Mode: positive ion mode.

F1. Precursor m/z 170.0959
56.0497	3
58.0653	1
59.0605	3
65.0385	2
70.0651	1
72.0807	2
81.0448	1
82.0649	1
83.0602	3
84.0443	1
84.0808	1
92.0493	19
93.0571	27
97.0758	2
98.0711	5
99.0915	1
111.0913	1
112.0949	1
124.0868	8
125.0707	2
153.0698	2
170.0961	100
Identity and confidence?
Ion formula C12H12N+; adduct and structure open. Estimated probability 1.00. Elutes at 5.3 min.

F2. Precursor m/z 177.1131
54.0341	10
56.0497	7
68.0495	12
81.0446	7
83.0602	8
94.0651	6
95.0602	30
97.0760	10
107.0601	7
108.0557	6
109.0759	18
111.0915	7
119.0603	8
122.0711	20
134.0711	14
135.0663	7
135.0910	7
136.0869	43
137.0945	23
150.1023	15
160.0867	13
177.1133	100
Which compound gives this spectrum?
Ion formula C9H13N4+; adduct and structure open. Estimated probability 1.00. Elutes at 5.3 min.

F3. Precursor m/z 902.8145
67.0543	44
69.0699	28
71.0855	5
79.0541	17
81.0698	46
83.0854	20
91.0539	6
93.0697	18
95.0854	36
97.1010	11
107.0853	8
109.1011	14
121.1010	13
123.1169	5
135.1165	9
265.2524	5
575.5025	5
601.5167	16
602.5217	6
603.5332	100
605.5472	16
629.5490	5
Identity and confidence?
[M+NH4]+ of TG 54:3, C57H104O6 (rule-based lipid annotation). Only the total of carbons and double bonds is known. Elutes at 5.4 min.

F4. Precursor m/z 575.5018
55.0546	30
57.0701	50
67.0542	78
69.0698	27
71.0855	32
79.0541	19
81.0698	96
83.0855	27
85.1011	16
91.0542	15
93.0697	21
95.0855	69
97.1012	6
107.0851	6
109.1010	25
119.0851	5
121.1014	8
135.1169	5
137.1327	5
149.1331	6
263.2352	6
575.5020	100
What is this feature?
Ion formula C37H67O4+; adduct and structure open. Estimated probability 1.00. Elutes at 5.4 min.

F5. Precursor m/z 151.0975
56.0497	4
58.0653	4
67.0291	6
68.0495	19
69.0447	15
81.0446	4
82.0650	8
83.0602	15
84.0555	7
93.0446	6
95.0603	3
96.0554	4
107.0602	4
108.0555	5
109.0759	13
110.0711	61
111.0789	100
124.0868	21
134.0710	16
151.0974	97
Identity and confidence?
Ion formula C7H11N4+; adduct and structure open. Estimated probability 0.99. Elutes at 5.4 min.

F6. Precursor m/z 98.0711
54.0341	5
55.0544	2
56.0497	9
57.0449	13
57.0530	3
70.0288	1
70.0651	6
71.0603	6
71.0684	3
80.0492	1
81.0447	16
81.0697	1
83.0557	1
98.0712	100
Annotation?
Ion formula C4H8N3+; adduct and structure open. Estimated probability 1.00. Elutes at 5.5 min.

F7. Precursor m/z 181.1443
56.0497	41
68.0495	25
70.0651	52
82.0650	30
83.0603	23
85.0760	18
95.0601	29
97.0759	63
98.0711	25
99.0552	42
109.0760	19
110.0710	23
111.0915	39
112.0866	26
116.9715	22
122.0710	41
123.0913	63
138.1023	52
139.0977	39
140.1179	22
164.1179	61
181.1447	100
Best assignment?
Ion formula C9H17N4+; adduct and structure open. Estimated probability 0.98. Elutes at 5.5 min.

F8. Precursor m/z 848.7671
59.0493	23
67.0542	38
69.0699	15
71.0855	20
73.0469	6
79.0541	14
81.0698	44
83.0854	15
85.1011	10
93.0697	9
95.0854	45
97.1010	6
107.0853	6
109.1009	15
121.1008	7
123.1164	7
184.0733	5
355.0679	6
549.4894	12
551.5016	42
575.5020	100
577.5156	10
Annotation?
Level 3: TG 50:2 | C53H98O6 | [M+NH4]+. Only the total of carbons and double bonds is known. Elutes at 5.5 min.

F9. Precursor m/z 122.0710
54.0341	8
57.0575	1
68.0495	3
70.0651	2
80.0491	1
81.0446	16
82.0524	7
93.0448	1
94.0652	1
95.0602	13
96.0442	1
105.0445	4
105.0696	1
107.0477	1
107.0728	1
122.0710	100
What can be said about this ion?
Ion formula C6H8N3+; adduct and structure open. Estimated probability 1.00. Elutes at 5.5 min.

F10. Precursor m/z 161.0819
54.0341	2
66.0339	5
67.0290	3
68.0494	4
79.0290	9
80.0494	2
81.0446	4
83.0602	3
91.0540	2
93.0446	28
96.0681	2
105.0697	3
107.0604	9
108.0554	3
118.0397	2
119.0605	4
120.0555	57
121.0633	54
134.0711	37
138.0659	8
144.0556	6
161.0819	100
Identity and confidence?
Ion formula C8H9N4+; adduct and structure open. Estimated probability 1.00. Elutes at 5.6 min.

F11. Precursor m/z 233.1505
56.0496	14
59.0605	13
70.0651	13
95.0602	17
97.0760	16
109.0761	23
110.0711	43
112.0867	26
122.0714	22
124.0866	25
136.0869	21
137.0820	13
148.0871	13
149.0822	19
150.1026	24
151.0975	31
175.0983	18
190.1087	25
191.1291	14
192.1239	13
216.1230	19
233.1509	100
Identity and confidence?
Ion formula C11H17N6+; adduct and structure open. Another ion of the same compound would help confirm this. Estimated probability 0.97. Elutes at 5.6 min.

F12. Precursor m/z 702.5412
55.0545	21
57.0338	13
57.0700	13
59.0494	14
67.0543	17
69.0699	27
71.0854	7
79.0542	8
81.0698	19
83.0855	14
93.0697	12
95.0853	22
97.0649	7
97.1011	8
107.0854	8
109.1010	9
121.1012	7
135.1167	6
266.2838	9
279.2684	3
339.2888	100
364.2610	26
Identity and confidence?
Ion formula C39H77NO7P+; adduct and structure open. Estimated probability 0.99. Elutes at 5.6 min.

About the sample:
Species: Mus musculus
Instrument: Q Exactive
Time: 89 days post infection
Method: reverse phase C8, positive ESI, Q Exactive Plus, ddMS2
Treatment: uninfected control
Material: colon contents
Study: Mice GIMap Large-Intestine Positive
